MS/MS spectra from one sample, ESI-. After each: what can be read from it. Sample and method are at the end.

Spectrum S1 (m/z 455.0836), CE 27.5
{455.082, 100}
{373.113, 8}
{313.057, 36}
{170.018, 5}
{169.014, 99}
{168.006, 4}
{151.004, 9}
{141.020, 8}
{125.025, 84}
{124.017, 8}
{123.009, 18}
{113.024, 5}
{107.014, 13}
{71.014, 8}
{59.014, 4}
Level 3: related to the [M-H]- ion of [3,4,5-trihydroxy-6-(3,4,5-trihydroxybenzoyl)oxyoxan-2-yl]methyl 3,4,5-trihydroxybenzoate, O=C(OCC1OC(OC(=O)c2cc(O)c(O)c(O)c2)C(O)C(O)C1O)c1cc(O)c(O)c(O)c1, with -CO (-27.9949 Da). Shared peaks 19, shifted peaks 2. So [M-H]- of C19H20O13. The scaffold is a hypothesis.
Assigned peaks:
- 59.014 C2H3O2-
- 71.014 C3H3O2-
- 113.024 C5H5O3-
- 125.025 C6H5O3-
- 141.020 C6H5O4-
- 169.014 C7H5O5-
- 313.057 C13H13O9-
- 455.082 C19H19O13- (precursor)

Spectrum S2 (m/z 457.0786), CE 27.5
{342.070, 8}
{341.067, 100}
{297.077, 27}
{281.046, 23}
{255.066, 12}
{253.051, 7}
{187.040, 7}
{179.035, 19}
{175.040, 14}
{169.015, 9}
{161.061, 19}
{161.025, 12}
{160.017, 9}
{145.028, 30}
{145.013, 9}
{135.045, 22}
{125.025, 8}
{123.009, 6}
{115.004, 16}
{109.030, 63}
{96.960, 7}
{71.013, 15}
Likely formula C22H18O11 ([M-H]-, ion C22H17O11-). (p = 0.98).
Assigned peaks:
- 109.030 C6H5O2-
- 115.004 C4H3O4-
- 125.025 C6H5O3-
- 135.045 C8H7O2-
- 161.025 C9H5O3-
- 161.061 C10H9O2-
- 169.015 C7H5O5-
- 175.040 C10H7O3-
- 179.035 C9H7O4-
- 187.040 C11H7O3-
- 253.051 C15H9O4-
- 255.066 C15H11O4-
- 281.046 C16H9O5-
- 297.077 C17H13O5-
- 341.067 C18H13O7-

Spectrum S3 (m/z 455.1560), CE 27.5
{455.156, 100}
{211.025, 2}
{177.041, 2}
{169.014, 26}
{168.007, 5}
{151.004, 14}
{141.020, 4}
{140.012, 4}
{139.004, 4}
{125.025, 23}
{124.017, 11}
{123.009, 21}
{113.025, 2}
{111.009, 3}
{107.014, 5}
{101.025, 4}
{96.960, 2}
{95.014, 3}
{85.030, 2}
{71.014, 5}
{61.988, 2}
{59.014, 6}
Likely formula C21H28O11 ([M-H]-, ion C21H27O11-). (p = 0.99).
Assigned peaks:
- 59.014 C2H3O2-
- 71.014 C3H3O2-
- 85.030 C4H5O2-
- 95.014 C5H3O2-
- 101.025 C4H5O3-
- 111.009 C5H3O3-
- 113.025 C5H5O3-
- 124.017 C6H4O3-•
- 125.025 C6H5O3-
- 140.012 C6H4O4-•
- 141.020 C6H5O4-
- 168.007 C7H4O5-•
- 169.014 C7H5O5-
- 177.041 C6H9O6-
- 211.025 C9H7O6-
- 455.156 C21H27O11- (precursor)

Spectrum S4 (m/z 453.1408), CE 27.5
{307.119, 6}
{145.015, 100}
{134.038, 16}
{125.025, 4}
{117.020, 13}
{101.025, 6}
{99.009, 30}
Ion formula probably C21H25O11-. (p = 0.89).
Assigned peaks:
- 99.009 C4H3O3-
- 101.025 C4H5O3-
- 117.020 C4H5O4-
- 125.025 C6H5O3-
- 134.038 C8H6O2-•
- 145.015 C5H5O5-
- 307.119 C16H19O6-

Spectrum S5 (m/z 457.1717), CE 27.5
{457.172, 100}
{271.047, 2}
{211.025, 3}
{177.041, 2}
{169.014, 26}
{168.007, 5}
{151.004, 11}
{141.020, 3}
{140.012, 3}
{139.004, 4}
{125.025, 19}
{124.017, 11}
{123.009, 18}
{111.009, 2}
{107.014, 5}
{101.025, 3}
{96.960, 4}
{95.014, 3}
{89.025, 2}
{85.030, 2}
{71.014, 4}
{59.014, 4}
Likely formula C21H30O11 ([M-H]-, ion C21H29O11-). (p = 0.99).
Assigned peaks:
- 59.014 C2H3O2-
- 71.014 C3H3O2-
- 85.030 C4H5O2-
- 89.025 C3H5O3-
- 95.014 C5H3O2-
- 101.025 C4H5O3-
- 111.009 C5H3O3-
- 124.017 C6H4O3-•
- 125.025 C6H5O3-
- 140.012 C6H4O4-•
- 141.020 C6H5O4-
- 168.007 C7H4O5-•
- 169.014 C7H5O5-
- 177.041 C6H9O6-
- 211.025 C9H7O6-
- 271.047 C11H11O8-
- 457.172 C21H29O11- (precursor)

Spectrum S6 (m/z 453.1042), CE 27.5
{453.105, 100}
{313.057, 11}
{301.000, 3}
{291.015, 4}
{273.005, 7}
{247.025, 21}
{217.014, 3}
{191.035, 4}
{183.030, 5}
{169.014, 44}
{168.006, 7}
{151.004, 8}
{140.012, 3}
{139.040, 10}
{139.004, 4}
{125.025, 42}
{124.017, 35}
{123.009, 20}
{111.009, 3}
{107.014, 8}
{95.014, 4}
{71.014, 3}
Ion formula C20H21O12-; adduct and structure open. Likely class: Organooxygen compounds. (p = 1.00).
Assigned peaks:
- 71.014 C3H3O2-
- 95.014 C5H3O2-
- 111.009 C5H3O3-
- 124.017 C6H4O3-•
- 125.025 C6H5O3-
- 139.040 C7H7O3-
- 168.006 C7H4O5-•
- 169.014 C7H5O5-
- 183.030 C8H7O5-
- 191.035 C10H7O4-
- 247.025 C12H7O6-
- 291.015 C13H7O8-
- 313.057 C13H13O9-
- 453.105 C20H21O12- (precursor)

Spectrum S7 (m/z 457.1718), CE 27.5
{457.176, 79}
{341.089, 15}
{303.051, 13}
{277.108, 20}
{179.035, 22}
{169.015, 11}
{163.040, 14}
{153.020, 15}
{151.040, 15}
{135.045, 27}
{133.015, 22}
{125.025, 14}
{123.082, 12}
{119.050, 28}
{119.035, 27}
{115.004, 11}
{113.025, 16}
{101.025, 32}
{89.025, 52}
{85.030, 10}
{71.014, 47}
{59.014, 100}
Not annotated.

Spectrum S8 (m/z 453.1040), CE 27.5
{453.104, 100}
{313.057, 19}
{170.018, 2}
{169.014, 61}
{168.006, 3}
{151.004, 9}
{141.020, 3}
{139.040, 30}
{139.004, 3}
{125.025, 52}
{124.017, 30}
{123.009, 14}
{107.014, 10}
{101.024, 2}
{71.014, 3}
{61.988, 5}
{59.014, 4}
Ion formula C20H21O12-; adduct and structure open. Likely class: Organooxygen compounds. (p = 1.00).
Assigned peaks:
- 59.014 C2H3O2-
- 71.014 C3H3O2-
- 101.024 C4H5O3-
- 124.017 C6H4O3-•
- 125.025 C6H5O3-
- 139.040 C7H7O3-
- 141.020 C6H5O4-
- 169.014 C7H5O5-
- 313.057 C13H13O9-
- 453.104 C20H21O12- (precursor)

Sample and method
Source given for the study: Stachyurus yunnanensis
Acquired on: Q Exactive
Title: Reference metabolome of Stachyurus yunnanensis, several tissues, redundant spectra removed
